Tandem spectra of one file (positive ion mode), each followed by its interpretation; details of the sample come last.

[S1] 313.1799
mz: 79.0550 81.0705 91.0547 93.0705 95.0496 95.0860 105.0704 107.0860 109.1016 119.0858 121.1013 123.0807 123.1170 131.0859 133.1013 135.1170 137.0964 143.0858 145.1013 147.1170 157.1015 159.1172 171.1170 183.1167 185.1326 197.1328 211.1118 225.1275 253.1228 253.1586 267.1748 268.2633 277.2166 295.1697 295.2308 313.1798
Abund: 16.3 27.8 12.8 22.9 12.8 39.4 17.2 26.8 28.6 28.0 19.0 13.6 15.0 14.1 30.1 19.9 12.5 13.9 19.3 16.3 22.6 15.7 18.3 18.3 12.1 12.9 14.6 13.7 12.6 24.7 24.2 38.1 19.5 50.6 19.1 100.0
ion: [C6H7+] [C6H9+] [C7H7+] [C7H9+] [C6H7O+] [C7H11+] [C8H9+] [C8H11+] [C8H13+] [C9H11+] - [C8H11O+] [C9H15+] [C10H11+] - [C10H15+] [C9H13O+] [C11H11+] - [C11H15+] [C12H13+] [C12H15+] [C13H15+] [C14H15+] [C14H17+] [C15H17+] [C15H15O+] [C16H17O+] [C17H17O2+] [C18H21O+] [C19H23O+] - - [C20H23O2+] - [C20H25O3+ precursor]
Interpretation: Composition C20H25O3+; not identified further. Estimated probability 1.00. Elutes at 9.9 min.

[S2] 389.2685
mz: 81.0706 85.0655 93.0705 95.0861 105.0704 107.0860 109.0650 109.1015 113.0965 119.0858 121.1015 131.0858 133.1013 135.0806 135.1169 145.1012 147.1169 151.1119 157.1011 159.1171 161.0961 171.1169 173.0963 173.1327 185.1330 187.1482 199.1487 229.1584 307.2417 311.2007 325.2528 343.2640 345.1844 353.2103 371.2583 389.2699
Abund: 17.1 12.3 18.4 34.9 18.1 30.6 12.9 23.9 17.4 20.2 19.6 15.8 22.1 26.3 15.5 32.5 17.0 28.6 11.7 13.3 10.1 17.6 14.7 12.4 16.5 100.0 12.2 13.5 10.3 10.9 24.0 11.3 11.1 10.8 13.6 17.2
ion: [C6H9+] [C5H9O+] [C7H9+] [C7H11+] [C8H9+] [C8H11+] [C7H9O+] [C8H13+] [C7H13O+] [C9H11+] - [C10H11+] - [C9H11O+] [C10H15+] - [C11H15+] [C10H15O+] [C12H13+] [C12H15+] [C11H13O+] [C13H15+] [C12H13O+] [C13H17+] [C14H17+] [C14H19+] [C15H19+] [C16H21O+] [C23H31+] [C21H27O2+] [C23H33O+] [C23H35O2+] - - [C24H35O3+] [C24H37O4+ precursor]
Interpretation: C24H37O4+; most likely C24H36O4 as [M+H]+. No structure assigned. Estimated probability 0.85. Elutes at 9.9 min.
Structure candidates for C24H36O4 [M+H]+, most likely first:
- 3,12-Diketocholanic acid, CC(CCC(=O)O)C1CCC2C3CCC4CC(=O)CCC4(C)C3CC(=O)C12C (0.26)
- CC(C)C1=CC23CCC4C(C)(C(=O)O)CCCC4(C)C2CC1CC(OC=O)C3 (0.12)
- 3,6-Diketocholanic acid, CC(CCC(=O)O)C1CCC2C3CC(=O)C4CC(=O)CCC4(C)C3CCC12C (0.08)
- C=C1CC2CCCC(C)CC(C)C3OC4C(C)(C(=O)OC24CC1C)C(=O)C3C (0.06)
- 7,12-Dioxo-5beta-cholan-24-oic acid, CC(CCC(=O)O)C1CCC2C3C(=O)CC4CCCCC4(C)C3CC(=O)C12C (0.03)
- something else (0.45)

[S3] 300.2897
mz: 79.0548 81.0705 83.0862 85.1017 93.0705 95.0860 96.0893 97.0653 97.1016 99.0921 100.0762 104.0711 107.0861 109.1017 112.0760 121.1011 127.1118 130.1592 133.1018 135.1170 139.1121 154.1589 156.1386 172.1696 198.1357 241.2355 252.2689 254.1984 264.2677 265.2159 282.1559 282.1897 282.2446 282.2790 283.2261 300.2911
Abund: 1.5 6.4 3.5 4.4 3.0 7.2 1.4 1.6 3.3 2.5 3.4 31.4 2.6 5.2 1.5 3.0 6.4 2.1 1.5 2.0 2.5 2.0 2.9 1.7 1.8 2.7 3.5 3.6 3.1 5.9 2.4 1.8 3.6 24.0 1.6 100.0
ion: [C6H7+] [C6H9+] [C6H11+] [C6H13+] [C7H9+] [C7H11+] - [C6H9O+] [C7H13+] - [C5H10NO+] [C4H10NO2+] [C8H11+] [C8H13+] [C6H10NO+] - [C8H15O+] [C8H20N+] - [C10H15+] [C9H15O+] [C10H20N+] [C9H18NO+] [C10H22NO+] - - [C17H34N+] - - - - - - [C18H36NO+] - [C18H38NO2+ precursor]
Interpretation: C18H38NO2+; most likely C18H37NO2 as [M+H]+. No structure assigned. Estimated probability 0.76. Elutes at 9.9 min.

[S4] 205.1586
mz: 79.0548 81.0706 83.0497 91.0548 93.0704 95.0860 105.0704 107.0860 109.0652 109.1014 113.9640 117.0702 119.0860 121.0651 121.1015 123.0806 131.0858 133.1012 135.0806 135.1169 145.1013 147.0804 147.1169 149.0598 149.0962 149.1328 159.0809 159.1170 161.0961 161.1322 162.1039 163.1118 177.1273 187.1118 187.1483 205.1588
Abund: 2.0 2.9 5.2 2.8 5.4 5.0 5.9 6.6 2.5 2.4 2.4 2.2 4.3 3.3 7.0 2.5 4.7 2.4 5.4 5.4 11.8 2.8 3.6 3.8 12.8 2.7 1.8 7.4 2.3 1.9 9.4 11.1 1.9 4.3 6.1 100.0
ion: [C6H7+] [C6H9+] [C5H7O+] [C7H7+] [C7H9+] [C7H11+] [C8H9+] [C8H11+] [C7H9O+] [C8H13+] - [C9H9+] [C9H11+] [C8H9O+] - [C8H11O+] [C10H11+] - [C9H11O+] [C10H15+] - [C10H11O+] [C11H15+] - [C10H13O+] [C11H17+] - [C12H15+] [C11H13O+] [C12H17+] [C11H14O+•] [C11H15O+] [C12H17O+] - [C14H19+] [C14H21O+ precursor]
Interpretation: Composition C14H21O+; not identified further. Estimated probability 1.00. Elutes at 9.9 min.

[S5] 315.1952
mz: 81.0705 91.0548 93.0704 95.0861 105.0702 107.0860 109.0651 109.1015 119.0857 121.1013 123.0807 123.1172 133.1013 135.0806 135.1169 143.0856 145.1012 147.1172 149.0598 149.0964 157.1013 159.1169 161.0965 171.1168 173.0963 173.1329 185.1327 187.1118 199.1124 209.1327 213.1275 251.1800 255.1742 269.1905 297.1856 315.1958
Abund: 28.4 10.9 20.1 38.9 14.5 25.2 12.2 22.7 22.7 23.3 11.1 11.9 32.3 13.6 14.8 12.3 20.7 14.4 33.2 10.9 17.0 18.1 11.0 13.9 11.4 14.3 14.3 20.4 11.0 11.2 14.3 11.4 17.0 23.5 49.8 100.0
ion: [C6H9+] [C7H7+] [C7H9+] [C7H11+] [C8H9+] [C8H11+] - [C8H13+] [C9H11+] - - [C9H15+] - - - [C11H11+] - [C11H15+] - [C10H13O+] [C12H13+] [C12H15+] [C11H13O+] [C13H15+] [C12H13O+] [C13H17+] [C14H17+] [C13H15O+] [C14H15O+] [C16H17+] [C15H17O+] [C19H23+] - [C19H25O+] [C20H25O2+] [C20H27O3+ precursor]
Interpretation: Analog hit: 7-hydroxy-1,4a-dimethyl-9-oxo-7-propan-2-yl-2,3,4,4b,5,6,10,10a-octahydrophenanthrene-1-carboxylic acid | CC(C)C1(O)C=C2C(=O)CC3C(C)(C(=O)O)CCCC3(C)C2CC1 | [M+H-H2O]+ | delta -2.0157 | -H2. Ion formula C20H27O3+. The formula is firmer than the structure. Elutes at 10.0 min.

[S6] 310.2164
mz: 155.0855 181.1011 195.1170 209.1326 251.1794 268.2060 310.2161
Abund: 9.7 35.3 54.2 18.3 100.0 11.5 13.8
ion: [C12H11+] [C14H13+] [C15H15+] [C16H17+] [C19H23+] [C19H26N+] [C21H28NO+ precursor]
Interpretation: Composition C21H28NO+; not identified further. Estimated probability 0.97. Elutes at 10.0 min.

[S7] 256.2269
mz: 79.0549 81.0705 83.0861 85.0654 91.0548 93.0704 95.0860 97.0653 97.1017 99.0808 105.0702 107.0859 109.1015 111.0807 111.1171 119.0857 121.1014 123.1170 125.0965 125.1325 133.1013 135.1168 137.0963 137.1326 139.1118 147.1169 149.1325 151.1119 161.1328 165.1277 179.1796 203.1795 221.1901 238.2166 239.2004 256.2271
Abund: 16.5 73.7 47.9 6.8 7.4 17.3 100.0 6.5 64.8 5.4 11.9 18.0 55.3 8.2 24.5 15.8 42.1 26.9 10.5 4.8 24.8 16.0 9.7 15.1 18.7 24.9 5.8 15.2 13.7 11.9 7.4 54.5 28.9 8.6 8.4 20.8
ion: [C6H7+] [C6H9+] [C6H11+] [C5H9O+] [C7H7+] [C7H9+] [C7H11+] [C6H9O+] [C7H13+] [C6H11O+] [C8H9+] [C8H11+] [C8H13+] [C7H11O+] [C8H15+] [C9H11+] - [C9H15+] [C8H13O+] [C9H17+] - [C10H15+] [C9H13O+] [C10H17+] [C9H15O+] - - - [C12H17+] - [C13H23+] [C15H23+] [C15H25O+] [C15H28NO+] [C15H27O2+] [C15H30NO2+ precursor]
Interpretation: Composition C15H30NO2+; not identified further. Estimated probability 0.99. Elutes at 10.1 min.

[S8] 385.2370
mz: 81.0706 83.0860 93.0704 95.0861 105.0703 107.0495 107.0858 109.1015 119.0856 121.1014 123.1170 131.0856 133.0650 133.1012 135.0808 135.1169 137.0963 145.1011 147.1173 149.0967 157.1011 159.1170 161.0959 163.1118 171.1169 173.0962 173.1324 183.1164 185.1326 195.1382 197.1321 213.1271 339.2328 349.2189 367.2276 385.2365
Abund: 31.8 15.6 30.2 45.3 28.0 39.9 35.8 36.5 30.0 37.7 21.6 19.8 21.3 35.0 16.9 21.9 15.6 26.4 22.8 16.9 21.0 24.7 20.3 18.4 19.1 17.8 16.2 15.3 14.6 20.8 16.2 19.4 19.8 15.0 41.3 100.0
ion: [C6H9+] [C6H11+] [C7H9+] [C7H11+] [C8H9+] [C7H7O+] [C8H11+] [C8H13+] [C9H11+] - [C9H15+] [C10H11+] [C9H9O+] - [C9H11O+] [C10H15+] [C9H13O+] - [C11H15+] [C10H13O+] [C12H13+] [C12H15+] [C11H13O+] [C11H15O+] [C13H15+] [C12H13O+] [C13H17+] [C14H15+] [C14H17+] [C12H19O2+] [C15H17+] [C15H17O+] [C23H31O2+] - [C24H31O3+] [C24H33O4+ precursor]
Interpretation: Composition C24H33O4+; not identified further. Estimated probability 1.00. Elutes at 10.1 min.

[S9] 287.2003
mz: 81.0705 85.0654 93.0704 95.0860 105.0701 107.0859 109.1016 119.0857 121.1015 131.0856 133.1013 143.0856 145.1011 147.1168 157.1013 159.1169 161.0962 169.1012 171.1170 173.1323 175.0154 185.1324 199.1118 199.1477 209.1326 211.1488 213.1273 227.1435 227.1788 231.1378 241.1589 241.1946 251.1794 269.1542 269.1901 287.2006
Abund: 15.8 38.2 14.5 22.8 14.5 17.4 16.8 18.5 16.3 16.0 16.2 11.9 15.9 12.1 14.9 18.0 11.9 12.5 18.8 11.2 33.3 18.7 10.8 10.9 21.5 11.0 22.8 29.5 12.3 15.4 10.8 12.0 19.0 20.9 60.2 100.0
ion: [C6H9+] [C5H9O+] [C7H9+] [C7H11+] [C8H9+] [C8H11+] [C8H13+] [C9H11+] - [C10H11+] - [C11H11+] - [C11H15+] [C12H13+] [C12H15+] [C11H13O+] [C13H13+] [C13H15+] [C13H17+] - [C14H17+] [C14H15O+] [C15H19+] [C16H17+] [C16H19+] [C15H17O+] [C16H19O+] - [C15H19O2+] [C17H21O+] - [C19H23+] - [C19H25O+] [C19H27O2+ precursor]
Interpretation: Composition C19H27O2+; not identified further. Estimated probability 1.00. Elutes at 10.1 min.

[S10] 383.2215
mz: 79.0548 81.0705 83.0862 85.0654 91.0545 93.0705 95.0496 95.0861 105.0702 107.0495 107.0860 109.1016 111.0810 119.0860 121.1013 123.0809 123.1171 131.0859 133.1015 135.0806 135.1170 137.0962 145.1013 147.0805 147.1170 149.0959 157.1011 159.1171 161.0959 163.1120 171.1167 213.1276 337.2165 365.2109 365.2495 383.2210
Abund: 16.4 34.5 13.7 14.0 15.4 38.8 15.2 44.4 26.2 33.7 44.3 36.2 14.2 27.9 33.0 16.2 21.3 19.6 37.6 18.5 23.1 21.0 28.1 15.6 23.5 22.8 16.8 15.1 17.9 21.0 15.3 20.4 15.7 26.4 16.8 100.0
ion: [C6H7+] [C6H9+] [C6H11+] [C5H9O+] [C7H7+] [C7H9+] [C6H7O+] [C7H11+] [C8H9+] [C7H7O+] [C8H11+] [C8H13+] [C7H11O+] [C9H11+] - [C8H11O+] [C9H15+] [C10H11+] - [C9H11O+] [C10H15+] [C9H13O+] - [C10H11O+] [C11H15+] [C10H13O+] [C12H13+] [C12H15+] [C11H13O+] [C11H15O+] [C13H15+] [C15H17O+] [C23H29O2+] [C24H29O3+] - [C24H31O4+ precursor]
Interpretation: Composition C24H31O4+; not identified further. Another ion of the same compound would help confirm this. Estimated probability 0.98. Elutes at 10.1 min.

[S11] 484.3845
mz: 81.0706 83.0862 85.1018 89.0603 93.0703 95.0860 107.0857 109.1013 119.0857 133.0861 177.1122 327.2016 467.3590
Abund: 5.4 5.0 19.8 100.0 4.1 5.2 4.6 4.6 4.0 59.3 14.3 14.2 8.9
ion: [C6H9+] [C6H11+] [C6H13+] [C4H9O2+] [C7H9+] [C7H11+] [C8H11+] [C8H13+] [C9H11+] - [C8H17O4+] [C14H31O8+] [C24H51O8+]
Interpretation: C24H54NO8+; most likely C24H50O8 as [M+NH4]+. No structure assigned. Class: Organooxygen compounds. Estimated probability 0.99. Elutes at 10.2 min.
Structure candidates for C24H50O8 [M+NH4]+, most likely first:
- CCCCCCCCCCOCCOCCOCCOCCOCCOCCOCCO (0.50)
- something else (0.50)

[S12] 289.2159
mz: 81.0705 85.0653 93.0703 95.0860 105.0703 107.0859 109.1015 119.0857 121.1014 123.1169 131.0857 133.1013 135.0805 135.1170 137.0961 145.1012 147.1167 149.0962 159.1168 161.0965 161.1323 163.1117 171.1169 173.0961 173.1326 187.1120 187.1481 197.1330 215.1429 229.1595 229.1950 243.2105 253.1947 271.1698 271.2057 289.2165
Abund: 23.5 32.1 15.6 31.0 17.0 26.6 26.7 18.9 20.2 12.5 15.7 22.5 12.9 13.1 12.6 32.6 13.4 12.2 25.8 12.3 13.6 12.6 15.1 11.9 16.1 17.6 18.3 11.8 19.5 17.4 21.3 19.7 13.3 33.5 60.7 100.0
ion: [C6H9+] [C5H9O+] [C7H9+] [C7H11+] [C8H9+] [C8H11+] [C8H13+] [C9H11+] - [C9H15+] [C10H11+] - [C9H11O+] [C10H15+] [C9H13O+] - [C11H15+] [C10H13O+] [C12H15+] [C11H13O+] [C12H17+] [C11H15O+] [C13H15+] [C12H13O+] [C13H17+] [C13H15O+] [C14H19+] - [C15H19O+] [C16H21O+] [C17H25+] [C18H27+] [C19H25+] - [C19H27O+] [C19H29O2+ precursor]
Interpretation: Composition C19H29O2+; not identified further. Estimated probability 1.00. Elutes at 10.3 min.

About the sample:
Source given for the study: environmental samples
Mass spectrometer: Q Exactive
Preparation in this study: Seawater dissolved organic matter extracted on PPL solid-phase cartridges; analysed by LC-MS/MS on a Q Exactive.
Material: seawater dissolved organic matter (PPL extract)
Extract: PPL solid phase extraction
Setting: coastal survey (MBHUI)
Data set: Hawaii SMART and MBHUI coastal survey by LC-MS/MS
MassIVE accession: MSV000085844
